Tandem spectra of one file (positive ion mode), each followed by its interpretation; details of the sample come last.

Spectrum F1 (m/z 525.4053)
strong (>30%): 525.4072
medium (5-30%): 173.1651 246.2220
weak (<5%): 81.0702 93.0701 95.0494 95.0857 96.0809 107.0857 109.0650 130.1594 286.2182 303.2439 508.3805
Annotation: Ion formula probably C33H53N2O3+. (p = 0.83). It comes off at 7.1 min.
Peak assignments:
- 81.0702 C6H9+
- 93.0701 C7H9+
- 95.0494 C6H7O+
- 95.0857 C7H11+
- 96.0809 C6H10N+
- 107.0857 C8H11+
- 109.0650 C7H9O+
- 130.1594 C8H20N+
- 173.1651 C9H21N2O+
- 246.2220 C17H28N+
- 303.2439 C19H31N2O+
- 508.3805 C33H50NO3+ (NH3 lost)
- 525.4072 C33H53N2O3+ precursor

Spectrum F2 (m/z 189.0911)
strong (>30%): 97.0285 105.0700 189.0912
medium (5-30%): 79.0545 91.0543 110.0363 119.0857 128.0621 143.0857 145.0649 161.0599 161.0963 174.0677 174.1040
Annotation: Ion formula C12H13O2+; adduct and structure open. (p = 1.00). It comes off at 7.8 min.
Peak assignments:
- 79.0545 C6H7+
- 91.0543 C7H7+ (C5H6O2 lost)
- 97.0285 C5H5O2+ (C7H8 lost)
- 105.0700 C8H9+ (C4H4O2 lost)
- 119.0857 C9H11+ (C3H2O2 lost)
- 128.0621 C10H8+•
- 143.0857 C11H11+ (CH2O2 lost)
- 145.0649 C10H9O+ (C2H4O lost)
- 161.0599 C10H9O2+ (C2H4 lost)
- 161.0963 C11H13O+ (CO lost)
- 174.0677 C11H10O2+•
- 189.0912 C12H13O2+ precursor

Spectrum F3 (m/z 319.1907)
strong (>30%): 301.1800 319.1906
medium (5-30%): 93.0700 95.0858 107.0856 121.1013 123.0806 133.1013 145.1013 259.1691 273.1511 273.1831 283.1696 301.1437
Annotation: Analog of parthenolide (C=C1C(=O)OC2C1CCC(C)=CCCC1(C)OC21); mass difference +70.0419, +C4H6O. Ion C19H27O4+, neutral C19H26O4. The link is tentative. It comes off at 8.3 min.
Peak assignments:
- 93.0700 C7H9+
- 95.0858 C7H11+
- 107.0856 C8H11+
- 121.1013 C9H13+
- 123.0806 C8H11O+
- 133.1013 C10H13+
- 145.1013 C11H13+
- 259.1691 C17H23O2+ (C2H4O2 lost)
- 283.1696 C19H23O2+ (2 H2O lost)
- 301.1800 C19H25O3+ (H2O lost)
- 319.1906 C19H27O4+ precursor

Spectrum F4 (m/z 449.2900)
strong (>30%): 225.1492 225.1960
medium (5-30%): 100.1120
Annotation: Not annotated. It comes off at 8.4 min.

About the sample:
Source given for the study: Ocean Environmental Samples
Mass spectrometer: Q Exactive
Study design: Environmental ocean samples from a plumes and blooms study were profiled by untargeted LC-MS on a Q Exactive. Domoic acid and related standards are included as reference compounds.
Method: Q Exactive LC-MS
Data set: 220420 PlumesBlooms EnvMetabOrbi
